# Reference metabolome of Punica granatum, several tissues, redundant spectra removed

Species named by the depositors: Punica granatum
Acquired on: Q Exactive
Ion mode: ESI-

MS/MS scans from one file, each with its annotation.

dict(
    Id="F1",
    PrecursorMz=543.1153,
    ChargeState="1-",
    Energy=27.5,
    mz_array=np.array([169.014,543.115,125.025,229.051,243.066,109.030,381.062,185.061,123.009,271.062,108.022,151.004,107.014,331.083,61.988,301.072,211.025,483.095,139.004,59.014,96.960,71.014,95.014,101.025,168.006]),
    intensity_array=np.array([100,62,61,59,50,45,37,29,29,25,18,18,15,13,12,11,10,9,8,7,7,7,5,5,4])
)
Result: Tentative composition C26H23O13-. Estimated probability 0.89.
Peaks: 59.014 C2H3O2- | 71.014 C3H3O2- | 95.014 C5H3O2- | 101.025 C4H5O3- | 108.022 C6H4O2-• | 109.030 C6H5O2- | 125.025 C6H5O3- | 169.014 C7H5O5- | 185.061 C12H9O2- | 211.025 C9H7O6- | 229.051 C13H9O4- | 243.066 C14H11O4- | 271.062 C15H11O5- | 301.072 C16H13O6- | 331.083 C17H15O7- | 381.062 C20H13O8- (C6H10O5 lost) | 483.095 C24H19O11- (C2H4O2 lost) | 543.115 C26H23O13- precursor

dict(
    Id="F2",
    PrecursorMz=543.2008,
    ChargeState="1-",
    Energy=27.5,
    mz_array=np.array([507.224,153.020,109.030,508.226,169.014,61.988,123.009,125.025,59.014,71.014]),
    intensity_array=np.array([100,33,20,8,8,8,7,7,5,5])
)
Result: Likely formula C26H36O10 ([M+Cl]-, ion C26H36ClO10-). Estimated probability 0.97.
Peaks: 59.014 C2H3O2- | 71.014 C3H3O2- | 109.030 C6H5O2- | 125.025 C6H5O3- | 153.020 C7H5O4- | 169.014 C7H5O5- | 507.224 C26H35O10- (HCl lost)
Candidates for C26H36O10 [M+Cl]-, with the chance of each: CC1=CC(=O)CC(C)(C)C1CCC(C)OC1OC(COC(=O)c2ccc(O)c(O)c2)C(O)C(O)C1O (in silico) (13%) | not listed (87%)

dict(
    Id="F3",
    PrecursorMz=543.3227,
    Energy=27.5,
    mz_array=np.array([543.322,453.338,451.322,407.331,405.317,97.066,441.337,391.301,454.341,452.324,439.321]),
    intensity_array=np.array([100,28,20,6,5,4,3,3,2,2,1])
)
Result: Not annotated.

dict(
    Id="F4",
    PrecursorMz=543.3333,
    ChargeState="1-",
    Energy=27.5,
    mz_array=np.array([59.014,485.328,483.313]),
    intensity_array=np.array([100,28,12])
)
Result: Ion formula C32H47O7-; adduct and structure open. Estimated probability 0.94.
Peaks: 59.014 C2H3O2- | 483.313 C30H43O5- (C2H4O2 lost) | 485.328 C30H45O5- (C2H2O2 lost)

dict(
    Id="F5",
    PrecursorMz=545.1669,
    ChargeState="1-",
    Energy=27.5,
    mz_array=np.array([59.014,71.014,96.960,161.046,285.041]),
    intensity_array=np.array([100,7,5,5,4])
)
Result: Tentative composition C27H29O12-. Estimated probability 0.79.
Peaks: 59.014 C2H3O2- | 71.014 C3H3O2- | 161.046 C6H9O5- | 285.041 C15H9O6-

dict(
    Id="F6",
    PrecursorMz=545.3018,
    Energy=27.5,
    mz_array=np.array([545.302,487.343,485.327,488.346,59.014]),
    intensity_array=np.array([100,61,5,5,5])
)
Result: Unassigned.

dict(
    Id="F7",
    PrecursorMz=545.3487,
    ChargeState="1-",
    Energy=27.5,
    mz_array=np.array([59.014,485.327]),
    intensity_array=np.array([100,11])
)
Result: Ion formula C32H49O7-; adduct and structure open. Estimated probability 0.97.
Peaks: 59.014 C2H3O2- | 485.327 C30H45O5- (C2H4O2 lost)

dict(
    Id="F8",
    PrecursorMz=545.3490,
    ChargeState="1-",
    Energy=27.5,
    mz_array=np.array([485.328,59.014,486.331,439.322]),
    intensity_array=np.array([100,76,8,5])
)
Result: Ion formula C32H49O7-; adduct and structure open. Estimated probability 1.00.
Peaks: 59.014 C2H3O2- | 439.322 C29H43O3- (C3H6O4 lost) | 485.328 C30H45O5- (C2H4O2 lost)

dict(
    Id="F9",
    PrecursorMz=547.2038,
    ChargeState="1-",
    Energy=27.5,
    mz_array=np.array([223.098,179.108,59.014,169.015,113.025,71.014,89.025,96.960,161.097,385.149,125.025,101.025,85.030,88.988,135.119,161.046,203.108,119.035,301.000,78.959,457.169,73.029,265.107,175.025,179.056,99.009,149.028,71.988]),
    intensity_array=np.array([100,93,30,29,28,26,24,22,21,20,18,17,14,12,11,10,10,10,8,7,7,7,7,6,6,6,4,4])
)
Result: Likely formula C24H36O14 ([M-H]-, ion C24H35O14-). Estimated probability 0.97.
Peaks: 59.014 C2H3O2- | 71.014 C3H3O2- | 73.029 C3H5O2- | 85.030 C4H5O2- | 88.988 C2HO4- | 89.025 C3H5O3- | 99.009 C4H3O3- | 101.025 C4H5O3- | 113.025 C5H5O3- | 119.035 C4H7O4- | 125.025 C6H5O3- | 135.119 C10H15- | 161.046 C6H9O5- | 161.097 C11H13O- | 169.015 C7H5O5- | 175.025 C6H7O6- | 179.056 C6H11O6- | 179.108 C11H15O2- | 203.108 C13H15O2- | 223.098 C12H15O4-

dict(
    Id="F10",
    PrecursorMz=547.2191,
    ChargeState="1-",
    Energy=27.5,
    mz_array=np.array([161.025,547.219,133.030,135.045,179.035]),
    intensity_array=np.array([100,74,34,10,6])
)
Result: Ion formula C28H35O11-; adduct and structure open. Estimated probability 1.00.
Peaks: 133.030 C8H5O2- | 135.045 C8H7O2- | 161.025 C9H5O3- | 179.035 C9H7O4- | 547.219 C28H35O11- precursor

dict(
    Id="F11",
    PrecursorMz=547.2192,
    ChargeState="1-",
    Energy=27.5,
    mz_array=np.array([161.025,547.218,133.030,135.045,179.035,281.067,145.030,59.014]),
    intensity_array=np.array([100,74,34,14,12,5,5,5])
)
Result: Likely formula C28H36O11 ([M-H]-, ion C28H35O11-). Estimated probability 0.99.
Peaks: 59.014 C2H3O2- | 133.030 C8H5O2- | 135.045 C8H7O2- | 145.030 C9H5O2- | 161.025 C9H5O3- | 179.035 C9H7O4- | 281.067 C13H13O7- | 547.218 C28H35O11- precursor
Candidates for C28H36O11 [M-H]-, with the chance of each: CC(=O)C=CC1=C(C)C(O)C(OC2OC(COC(=O)C=Cc3ccc(O)c(O)c3)C(O)C(O)C2O)CC1(C)C (30%) | CC1=CC(=O)CC(C)(C)C1(O)C=CC(C)OC1OC(COC(=O)C=Cc2ccc(O)c(O)c2)C(O)C(O)C1O (29%) | not listed (41%)

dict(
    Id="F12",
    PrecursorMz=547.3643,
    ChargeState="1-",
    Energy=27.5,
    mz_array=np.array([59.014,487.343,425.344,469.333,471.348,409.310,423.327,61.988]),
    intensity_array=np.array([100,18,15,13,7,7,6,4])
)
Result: Ion formula C32H51O7-; adduct and structure open. Estimated probability 1.00.
Peaks: 59.014 C2H3O2- | 423.327 C29H43O2- (C3H8O5 lost) | 425.344 C29H45O2- (C3H6O5 lost) | 469.333 C30H45O4- (C2H6O3 lost) | 471.348 C30H47O4- (C2H4O3 lost) | 487.343 C30H47O5- (C2H4O2 lost)

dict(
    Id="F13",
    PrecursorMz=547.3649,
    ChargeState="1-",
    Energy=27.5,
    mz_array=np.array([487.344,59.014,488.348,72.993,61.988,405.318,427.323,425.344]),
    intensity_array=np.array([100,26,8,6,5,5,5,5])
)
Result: Ion formula C32H51O7-; adduct and structure open. Estimated probability 0.99.
Peaks: 59.014 C2H3O2- | 72.993 C2HO3- | 405.318 C29H41O- (C3H10O6 lost) | 425.344 C29H45O2- (C3H6O5 lost) | 427.323 C28H43O3- (C4H8O4 lost) | 487.344 C30H47O5- (C2H4O2 lost)

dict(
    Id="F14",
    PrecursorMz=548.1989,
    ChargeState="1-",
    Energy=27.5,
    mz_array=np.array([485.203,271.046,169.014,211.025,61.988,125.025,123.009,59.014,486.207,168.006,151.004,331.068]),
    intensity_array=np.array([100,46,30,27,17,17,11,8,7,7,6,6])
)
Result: The ion is best explained as C23H34NO14-.
Peaks: 59.014 C2H3O2- | 125.025 C6H5O3- | 169.014 C7H5O5- | 211.025 C9H7O6- | 271.046 C11H11O8- | 331.068 C13H15O10-

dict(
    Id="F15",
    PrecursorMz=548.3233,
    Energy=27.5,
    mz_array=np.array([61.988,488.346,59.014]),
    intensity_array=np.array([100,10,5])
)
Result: No annotation.

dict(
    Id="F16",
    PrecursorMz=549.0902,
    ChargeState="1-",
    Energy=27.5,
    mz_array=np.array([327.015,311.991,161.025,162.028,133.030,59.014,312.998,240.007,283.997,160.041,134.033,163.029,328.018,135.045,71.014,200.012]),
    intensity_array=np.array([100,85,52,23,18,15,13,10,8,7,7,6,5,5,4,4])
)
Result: Ion formula C24H21O15-; adduct and structure open. Estimated probability 0.98.
Peaks: 59.014 C2H3O2- | 71.014 C3H3O2- | 133.030 C8H5O2- | 135.045 C8H7O2- | 161.025 C9H5O3-
Candidates for C22H18O13 [M+CH3COO]-, with the chance of each: Nyssoside, COc1c(OC2OC(CO)C(O)C(O)C2O)cc2c(=O)oc3c4c(cc5c(=O)oc1c2c35)OCO4 (15%) | not listed (85%)

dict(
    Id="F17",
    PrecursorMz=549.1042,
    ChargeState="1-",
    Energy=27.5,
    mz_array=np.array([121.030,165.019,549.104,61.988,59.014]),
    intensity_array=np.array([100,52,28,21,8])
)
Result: Ion formula C28H21O12-; adduct and structure open. Estimated probability 0.94.
Peaks: 59.014 C2H3O2- | 121.030 C7H5O2- | 165.019 C8H5O4- | 549.104 C28H21O12- precursor

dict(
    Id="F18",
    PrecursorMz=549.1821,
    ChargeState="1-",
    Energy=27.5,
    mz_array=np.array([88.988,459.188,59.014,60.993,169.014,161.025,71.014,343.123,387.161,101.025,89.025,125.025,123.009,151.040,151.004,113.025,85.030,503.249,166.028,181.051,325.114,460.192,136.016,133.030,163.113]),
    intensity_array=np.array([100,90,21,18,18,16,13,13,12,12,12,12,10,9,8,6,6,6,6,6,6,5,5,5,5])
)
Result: Tentative composition C23H33O15-. Estimated probability 0.63.
Peaks: 59.014 C2H3O2- | 60.993 CHO3- | 71.014 C3H3O2- | 85.030 C4H5O2- | 88.988 C2HO4- | 89.025 C3H5O3- | 101.025 C4H5O3- | 113.025 C5H5O3- | 125.025 C6H5O3- | 133.030 C8H5O2- | 151.040 C8H7O3- | 161.025 C9H5O3- | 163.113 C11H15O- | 169.014 C7H5O5- | 181.051 C9H9O4- | 325.114 C12H21O10- | 459.188 C21H31O11- (C2H2O4 lost)
